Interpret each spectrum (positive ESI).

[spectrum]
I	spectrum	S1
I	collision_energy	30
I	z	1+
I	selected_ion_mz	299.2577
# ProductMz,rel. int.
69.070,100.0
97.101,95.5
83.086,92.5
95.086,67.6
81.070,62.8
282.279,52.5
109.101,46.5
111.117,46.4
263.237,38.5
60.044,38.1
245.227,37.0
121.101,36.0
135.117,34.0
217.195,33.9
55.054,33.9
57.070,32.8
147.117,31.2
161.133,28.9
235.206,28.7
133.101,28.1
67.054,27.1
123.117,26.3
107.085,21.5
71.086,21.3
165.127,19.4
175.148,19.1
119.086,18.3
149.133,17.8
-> Ion formula C18H35O3+; adduct and structure open. Retention 4.3 min.
Assigned peaks: 55.054 C4H7+ | 57.070 C4H9+ | 67.054 C5H7+ | 69.070 C5H9+ | 71.086 C5H11+ | 81.070 C6H9+ | 83.086 C6H11+ | 95.086 C7H11+ | 97.101 C7H13+ | 107.085 C8H11+ | 109.101 C8H13+ | 111.117 C8H15+ | 119.086 C9H11+ | 121.101 C9H13+ | 123.117 C9H15+ | 133.101 C10H13+ | 135.117 C10H15+ | 147.117 C11H15+ | 149.133 C11H17+ | 161.133 C12H17+ | 217.195 C16H25+ | 235.206 C16H27O+ | 245.227 C18H29+ | 263.237 C18H31O+

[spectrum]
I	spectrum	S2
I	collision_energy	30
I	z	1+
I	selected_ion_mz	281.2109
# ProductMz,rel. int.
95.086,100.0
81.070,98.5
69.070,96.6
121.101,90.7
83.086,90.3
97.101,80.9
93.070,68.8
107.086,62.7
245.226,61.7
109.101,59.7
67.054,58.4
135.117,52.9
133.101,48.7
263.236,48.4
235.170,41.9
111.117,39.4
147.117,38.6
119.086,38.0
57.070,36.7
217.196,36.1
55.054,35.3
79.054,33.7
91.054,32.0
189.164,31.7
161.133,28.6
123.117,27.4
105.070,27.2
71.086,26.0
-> Ion formula C17H29O3+; adduct and structure open. Retention 4.3 min.
Assigned peaks: 55.054 C4H7+ | 57.070 C4H9+ | 67.054 C5H7+ | 69.070 C5H9+ | 71.086 C5H11+ | 79.054 C6H7+ | 81.070 C6H9+ | 83.086 C6H11+ | 91.054 C7H7+ | 93.070 C7H9+ | 95.086 C7H11+ | 97.101 C7H13+ | 105.070 C8H9+ | 107.086 C8H11+ | 109.101 C8H13+ | 111.117 C8H15+ | 119.086 C9H11+ | 121.101 C9H13+ | 123.117 C9H15+ | 133.101 C10H13+ | 135.117 C10H15+ | 147.117 C11H15+ | 161.133 C12H17+ | 189.164 C14H21+ | 217.196 C16H25+ | 235.170 C15H23O2+

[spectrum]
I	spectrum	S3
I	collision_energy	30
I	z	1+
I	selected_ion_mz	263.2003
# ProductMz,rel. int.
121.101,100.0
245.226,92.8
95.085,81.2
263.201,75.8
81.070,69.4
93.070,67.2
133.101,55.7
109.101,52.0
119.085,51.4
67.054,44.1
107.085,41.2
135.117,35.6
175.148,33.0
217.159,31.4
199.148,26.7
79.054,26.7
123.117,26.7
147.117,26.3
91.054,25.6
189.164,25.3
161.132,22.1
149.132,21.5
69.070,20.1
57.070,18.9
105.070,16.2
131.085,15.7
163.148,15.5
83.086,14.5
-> Ion formula C17H27O2+; adduct and structure open. Likely class: Fatty Acyls. Retention 4.3 min.
Assigned peaks: 57.070 C4H9+ | 67.054 C5H7+ | 69.070 C5H9+ | 79.054 C6H7+ | 81.070 C6H9+ | 83.086 C6H11+ | 91.054 C7H7+ | 93.070 C7H9+ | 95.085 C7H11+ | 105.070 C8H9+ | 107.085 C8H11+ | 109.101 C8H13+ | 119.085 C9H11+ | 121.101 C9H13+ | 123.117 C9H15+ | 131.085 C10H11+ | 133.101 C10H13+ | 135.117 C10H15+ | 147.117 C11H15+ | 149.132 C11H17+ | 161.132 C12H17+ | 163.148 C12H19+ | 175.148 C13H19+ | 189.164 C14H21+ | 199.148 C15H19+ | 217.159 C15H21O+ | 263.201 C17H27O2+ precursor

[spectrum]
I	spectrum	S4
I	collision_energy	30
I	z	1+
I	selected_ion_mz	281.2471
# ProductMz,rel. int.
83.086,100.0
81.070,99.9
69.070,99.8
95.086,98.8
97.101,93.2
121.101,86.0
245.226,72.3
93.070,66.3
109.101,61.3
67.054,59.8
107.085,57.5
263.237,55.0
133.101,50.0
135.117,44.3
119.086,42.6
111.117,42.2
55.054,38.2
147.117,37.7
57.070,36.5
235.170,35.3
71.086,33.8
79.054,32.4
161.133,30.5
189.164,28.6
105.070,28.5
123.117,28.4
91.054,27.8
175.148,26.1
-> Ion formula C18H33O2+; adduct and structure open. Likely class: Fatty Acyls. Retention 4.3 min.
Assigned peaks: 55.054 C4H7+ | 57.070 C4H9+ | 67.054 C5H7+ | 69.070 C5H9+ | 71.086 C5H11+ | 79.054 C6H7+ | 81.070 C6H9+ | 83.086 C6H11+ | 91.054 C7H7+ | 93.070 C7H9+ | 95.086 C7H11+ | 97.101 C7H13+ | 105.070 C8H9+ | 107.085 C8H11+ | 109.101 C8H13+ | 111.117 C8H15+ | 119.086 C9H11+ | 121.101 C9H13+ | 123.117 C9H15+ | 133.101 C10H13+ | 135.117 C10H15+ | 147.117 C11H15+ | 245.226 C18H29+ | 263.237 C18H31O+

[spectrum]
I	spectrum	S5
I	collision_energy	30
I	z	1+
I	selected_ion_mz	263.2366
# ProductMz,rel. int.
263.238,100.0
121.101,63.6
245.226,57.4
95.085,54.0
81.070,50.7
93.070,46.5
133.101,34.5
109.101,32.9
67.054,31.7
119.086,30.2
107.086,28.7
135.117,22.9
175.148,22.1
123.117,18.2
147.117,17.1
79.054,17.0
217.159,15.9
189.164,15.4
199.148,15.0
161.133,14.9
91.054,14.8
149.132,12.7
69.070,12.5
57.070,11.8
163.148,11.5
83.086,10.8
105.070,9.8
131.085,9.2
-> Ion formula C18H31O+; adduct and structure open. Likely class: Fatty Acyls. Retention 4.3 min.
Assigned peaks: 57.070 C4H9+ | 67.054 C5H7+ | 69.070 C5H9+ | 79.054 C6H7+ | 81.070 C6H9+ | 83.086 C6H11+ | 91.054 C7H7+ | 93.070 C7H9+ | 95.085 C7H11+ | 105.070 C8H9+ | 107.086 C8H11+ | 109.101 C8H13+ | 119.086 C9H11+ | 121.101 C9H13+ | 123.117 C9H15+ | 131.085 C10H11+ | 133.101 C10H13+ | 135.117 C10H15+ | 147.117 C11H15+ | 149.132 C11H17+ | 161.133 C12H17+ | 163.148 C12H19+ | 175.148 C13H19+ | 189.164 C14H21+ | 245.226 C18H29+ | 263.238 C18H31O+ precursor

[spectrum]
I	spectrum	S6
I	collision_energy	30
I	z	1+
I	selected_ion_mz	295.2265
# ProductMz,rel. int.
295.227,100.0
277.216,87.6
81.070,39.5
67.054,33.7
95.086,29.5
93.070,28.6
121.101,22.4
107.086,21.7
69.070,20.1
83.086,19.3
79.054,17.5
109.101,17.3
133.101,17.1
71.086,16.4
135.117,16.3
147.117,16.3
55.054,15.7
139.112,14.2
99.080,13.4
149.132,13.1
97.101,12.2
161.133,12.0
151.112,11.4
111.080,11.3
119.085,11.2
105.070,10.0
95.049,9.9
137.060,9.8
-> Ion formula C18H31O3+; adduct and structure open. Retention 4.3 min.
Assigned peaks: 55.054 C4H7+ | 67.054 C5H7+ | 69.070 C5H9+ | 71.086 C5H11+ | 79.054 C6H7+ | 81.070 C6H9+ | 83.086 C6H11+ | 93.070 C7H9+ | 95.049 C6H7O+ | 95.086 C7H11+ | 97.101 C7H13+ | 99.080 C6H11O+ | 105.070 C8H9+ | 107.086 C8H11+ | 109.101 C8H13+ | 111.080 C7H11O+ | 119.085 C9H11+ | 121.101 C9H13+ | 133.101 C10H13+ | 135.117 C10H15+ | 137.060 C8H9O2+ | 139.112 C9H15O+ | 147.117 C11H15+ | 149.132 C11H17+ | 151.112 C10H15O+ | 161.133 C12H17+ | 277.216 C18H29O2+ | 295.227 C18H31O3+ precursor

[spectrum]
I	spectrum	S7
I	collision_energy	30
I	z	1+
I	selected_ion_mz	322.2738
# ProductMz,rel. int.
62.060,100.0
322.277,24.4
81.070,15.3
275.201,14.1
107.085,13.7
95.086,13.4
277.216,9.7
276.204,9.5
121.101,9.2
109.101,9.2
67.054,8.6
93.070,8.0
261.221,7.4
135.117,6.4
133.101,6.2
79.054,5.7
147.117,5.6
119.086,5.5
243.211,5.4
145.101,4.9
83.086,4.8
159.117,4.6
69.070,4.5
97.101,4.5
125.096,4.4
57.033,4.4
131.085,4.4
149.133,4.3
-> Ion formula C20H36NO2+; adduct and structure open. Likely class: Organonitrogen compounds. Retention 4.3 min.
Assigned peaks: 57.033 C3H5O+ | 62.060 C2H8NO+ | 67.054 C5H7+ | 69.070 C5H9+ | 79.054 C6H7+ | 81.070 C6H9+ | 83.086 C6H11+ | 93.070 C7H9+ | 95.086 C7H11+ | 97.101 C7H13+ | 107.085 C8H11+ | 109.101 C8H13+ | 119.086 C9H11+ | 121.101 C9H13+ | 125.096 C8H13O+ | 131.085 C10H11+ | 133.101 C10H13+ | 135.117 C10H15+ | 145.101 C11H13+ | 147.117 C11H15+ | 149.133 C11H17+ | 159.117 C12H15+ | 243.211 C18H27+ | 261.221 C18H29O+ | 277.216 C18H29O2+ | 322.277 C20H36NO2+ precursor

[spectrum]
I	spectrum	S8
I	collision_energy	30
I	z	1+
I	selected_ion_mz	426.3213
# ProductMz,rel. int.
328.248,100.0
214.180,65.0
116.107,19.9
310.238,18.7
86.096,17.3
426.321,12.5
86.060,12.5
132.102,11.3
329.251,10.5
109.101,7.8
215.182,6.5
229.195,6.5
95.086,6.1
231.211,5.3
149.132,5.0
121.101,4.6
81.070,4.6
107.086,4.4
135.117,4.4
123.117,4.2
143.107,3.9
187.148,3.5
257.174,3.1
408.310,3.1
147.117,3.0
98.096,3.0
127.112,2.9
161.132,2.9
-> Best ion formula, uncertain: C24H44NO5+. Retention 4.3 min.
Assigned peaks: 81.070 C6H9+ | 86.060 C4H8NO+ | 86.096 C5H12N+ | 95.086 C7H11+ | 107.086 C8H11+ | 109.101 C8H13+ | 116.107 C6H14NO+ | 121.101 C9H13+ | 123.117 C9H15+ | 132.102 C6H14NO2+ | 135.117 C10H15+ | 149.132 C11H17+ | 214.180 C12H24NO2+ | 229.195 C17H25+ | 231.211 C17H27+ | 310.238 C18H32NO3+ | 328.248 C18H34NO4+ | 426.321 C24H44NO5+ precursor

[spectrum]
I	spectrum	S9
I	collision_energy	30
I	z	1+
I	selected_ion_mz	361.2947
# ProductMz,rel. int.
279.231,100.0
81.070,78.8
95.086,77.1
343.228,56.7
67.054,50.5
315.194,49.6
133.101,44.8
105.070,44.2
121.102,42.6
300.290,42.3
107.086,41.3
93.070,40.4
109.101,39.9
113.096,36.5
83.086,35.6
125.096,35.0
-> Ion C20H41O5+, likely [M+H]+ of C20H40O5; structure open. Retention 4.4 min.
Assigned peaks: 67.054 C5H7+ | 81.070 C6H9+ | 83.086 C6H11+ | 93.070 C7H9+ | 95.086 C7H11+ | 105.070 C8H9+ | 107.086 C8H11+ | 109.101 C8H13+ | 113.096 C7H13O+ | 121.102 C9H13+ | 125.096 C8H13O+ | 133.101 C10H13+ | 279.231 C18H31O2+

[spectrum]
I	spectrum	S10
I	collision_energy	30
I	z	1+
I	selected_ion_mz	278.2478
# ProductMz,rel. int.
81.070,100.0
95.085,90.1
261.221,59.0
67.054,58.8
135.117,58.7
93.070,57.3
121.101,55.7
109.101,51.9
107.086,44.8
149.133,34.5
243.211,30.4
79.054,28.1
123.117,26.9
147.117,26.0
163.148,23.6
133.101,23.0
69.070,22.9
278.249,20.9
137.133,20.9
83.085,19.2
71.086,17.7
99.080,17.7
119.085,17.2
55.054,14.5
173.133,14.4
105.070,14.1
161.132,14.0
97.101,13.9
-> Ion formula C18H32NO+; adduct and structure open. Retention 4.4 min.
Assigned peaks: 55.054 C4H7+ | 67.054 C5H7+ | 69.070 C5H9+ | 71.086 C5H11+ | 79.054 C6H7+ | 81.070 C6H9+ | 83.085 C6H11+ | 93.070 C7H9+ | 95.085 C7H11+ | 97.101 C7H13+ | 99.080 C6H11O+ | 105.070 C8H9+ | 107.086 C8H11+ | 109.101 C8H13+ | 119.085 C9H11+ | 121.101 C9H13+ | 123.117 C9H15+ | 133.101 C10H13+ | 135.117 C10H15+ | 137.133 C10H17+ | 147.117 C11H15+ | 149.133 C11H17+ | 161.132 C12H17+ | 163.148 C12H19+ | 243.211 C18H27+ | 261.221 C18H29O+ | 278.249 C18H32NO+ precursor

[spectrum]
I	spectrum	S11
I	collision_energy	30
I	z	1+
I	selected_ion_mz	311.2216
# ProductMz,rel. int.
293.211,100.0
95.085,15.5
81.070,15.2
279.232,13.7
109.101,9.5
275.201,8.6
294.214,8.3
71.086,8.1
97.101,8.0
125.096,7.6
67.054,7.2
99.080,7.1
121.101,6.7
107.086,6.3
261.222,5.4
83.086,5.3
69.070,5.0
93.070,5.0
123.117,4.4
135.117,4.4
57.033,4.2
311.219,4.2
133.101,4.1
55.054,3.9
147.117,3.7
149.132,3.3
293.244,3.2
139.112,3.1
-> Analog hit: FA 18:2;O | [M+H]+ | delta +13.9793 | +O -H2. 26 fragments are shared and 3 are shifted. So [M+H]+ of C18H30O4. The scaffold is a hypothesis. Retention 4.4 min.
Assigned peaks: 81.070 C6H9+ | 83.086 C6H11+ | 93.070 C7H9+ | 95.085 C7H11+ | 97.101 C7H13+ | 99.080 C6H11O+ | 107.086 C8H11+ | 109.101 C8H13+ | 121.101 C9H13+ | 123.117 C9H15+ | 133.101 C10H13+ | 135.117 C10H15+ | 139.112 C9H15O+ | 147.117 C11H15+ | 149.132 C11H17+ | 275.201 C18H27O2+ | 293.211 C18H29O3+ | 311.219 C18H31O4+ precursor

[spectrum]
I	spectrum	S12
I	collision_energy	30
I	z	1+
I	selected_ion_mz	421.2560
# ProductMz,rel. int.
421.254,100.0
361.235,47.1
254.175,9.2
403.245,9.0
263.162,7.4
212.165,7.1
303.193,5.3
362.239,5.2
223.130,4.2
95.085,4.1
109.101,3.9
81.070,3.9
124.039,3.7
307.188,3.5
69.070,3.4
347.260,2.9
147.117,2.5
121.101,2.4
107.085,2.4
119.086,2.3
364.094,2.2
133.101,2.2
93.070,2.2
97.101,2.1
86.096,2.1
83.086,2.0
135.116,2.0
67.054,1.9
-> Ion C22H38NaO6+, likely [M+Na]+ of C22H38O6; structure open. Likely class: Prenol lipids. Retention 4.4 min.
Assigned peaks: 67.054 C5H7+ | 69.070 C5H9+ | 81.070 C6H9+ | 83.086 C6H11+ | 93.070 C7H9+ | 95.085 C7H11+ | 97.101 C7H13+ | 107.085 C8H11+ | 109.101 C8H13+ | 119.086 C9H11+ | 121.101 C9H13+ | 133.101 C10H13+ | 135.116 C10H15+ | 147.117 C11H15+ | 223.130 C11H20NaO3+ | 263.162 C14H24NaO3+ | 303.193 C17H28NaO3+ | 307.188 C16H28NaO4+ | 361.235 C20H34NaO4+ | 403.245 C22H36NaO5+ | 421.254 C22H38NaO6+ precursor

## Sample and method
Source: Medicago sativa (alfalfa silage)
MS platform: Thermo Orbitrap Exploris 120
This injection: material: alfalfa silage; method: positive mode; treatment: no inoculation (water spray control); sample source: CK Silage; factor: No inoculation
Dataset: Silage-derived flavonoids reprogram rumen microbiota to improve milk fat synthesis via rumen-mammary gland axis
